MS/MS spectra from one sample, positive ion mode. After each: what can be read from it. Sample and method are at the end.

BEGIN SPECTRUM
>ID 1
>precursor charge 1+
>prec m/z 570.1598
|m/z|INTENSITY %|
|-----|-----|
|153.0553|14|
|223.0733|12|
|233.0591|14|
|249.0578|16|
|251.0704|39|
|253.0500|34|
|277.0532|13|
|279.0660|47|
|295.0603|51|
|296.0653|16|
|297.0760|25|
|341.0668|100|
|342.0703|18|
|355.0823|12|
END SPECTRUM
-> C28H28NO12+; most likely C28H24O12 as [M+NH4]+. No structure assigned. (p = 0.97). RT 153 s.
Peak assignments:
- m/z 153.0553 C8H9O3+
- m/z 223.0733 C15H11O2+
- m/z 233.0591 C16H9O2+
- m/z 251.0704 C16H11O3+
- m/z 253.0500 C15H9O4+
- m/z 277.0532 C10H13O9+
- m/z 279.0660 C17H11O4+
- m/z 295.0603 C17H11O5+
- m/z 297.0760 C17H13O5+
- m/z 341.0668 C18H13O7+
- m/z 355.0823 C19H15O7+

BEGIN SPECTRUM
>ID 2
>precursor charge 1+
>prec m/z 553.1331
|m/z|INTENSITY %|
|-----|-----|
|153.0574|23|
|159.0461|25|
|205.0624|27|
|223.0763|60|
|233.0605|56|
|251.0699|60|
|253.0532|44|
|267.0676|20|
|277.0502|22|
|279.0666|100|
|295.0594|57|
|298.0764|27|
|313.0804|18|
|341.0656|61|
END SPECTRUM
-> Composition C28H25O12+; not identified further. Another ion of the same compound would help confirm this. (p = 0.97). RT 155 s.
Peak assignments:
- m/z 205.0624 C15H9O+
- m/z 223.0763 C15H11O2+
- m/z 233.0605 C16H9O2+
- m/z 251.0699 C16H11O3+
- m/z 253.0532 C8H13O9+
- m/z 267.0676 C16H11O4+
- m/z 277.0502 C17H9O4+
- m/z 279.0666 C17H11O4+
- m/z 295.0594 C17H11O5+
- m/z 341.0656 C18H13O7+

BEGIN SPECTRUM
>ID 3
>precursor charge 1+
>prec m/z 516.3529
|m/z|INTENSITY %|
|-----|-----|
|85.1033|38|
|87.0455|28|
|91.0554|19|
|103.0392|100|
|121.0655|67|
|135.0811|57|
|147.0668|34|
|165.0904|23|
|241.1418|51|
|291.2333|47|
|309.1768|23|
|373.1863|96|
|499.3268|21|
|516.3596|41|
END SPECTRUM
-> Composition C27H50NO8+; not identified further. (p = 0.98). RT 248 s.
Peak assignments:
- m/z 87.0455 C4H7O2+
- m/z 91.0554 C7H7+
- m/z 103.0392 C4H7O3+
- m/z 121.0655 C8H9O+
- m/z 135.0811 C9H11O+
- m/z 147.0668 C6H11O4+
- m/z 165.0904 C10H13O2+
- m/z 241.1418 C13H21O4+
- m/z 291.2333 C19H31O2+
- m/z 373.1863 C18H29O8+
- m/z 499.3268 C27H47O8+ loss of NH3

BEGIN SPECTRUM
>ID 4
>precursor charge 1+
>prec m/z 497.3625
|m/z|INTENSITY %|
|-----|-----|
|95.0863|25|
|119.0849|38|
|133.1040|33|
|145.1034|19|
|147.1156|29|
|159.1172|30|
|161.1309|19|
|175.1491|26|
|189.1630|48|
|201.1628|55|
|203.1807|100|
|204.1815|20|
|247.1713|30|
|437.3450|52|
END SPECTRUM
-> Composition C32H49O4+; not identified further. (p = 0.98). RT 291 s.
Peak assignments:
- m/z 95.0863 C7H11+
- m/z 119.0849 C9H11+
- m/z 147.1156 C11H15+
- m/z 159.1172 C12H15+
- m/z 161.1309 C12H17+
- m/z 175.1491 C13H19+
- m/z 189.1630 C14H21+
- m/z 201.1628 C15H21+
- m/z 203.1807 C15H23+
- m/z 247.1713 C16H23O2+
- m/z 437.3450 C30H45O2+ loss of C2H4O2

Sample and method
Instrument: Maxis II HD Bruker q-TOF
Run type: standard
Material: (2R,3S)-2-(4-hydroxyphenyl)-3,4-dihydro-2H-chromene-3,5,7-triol
Data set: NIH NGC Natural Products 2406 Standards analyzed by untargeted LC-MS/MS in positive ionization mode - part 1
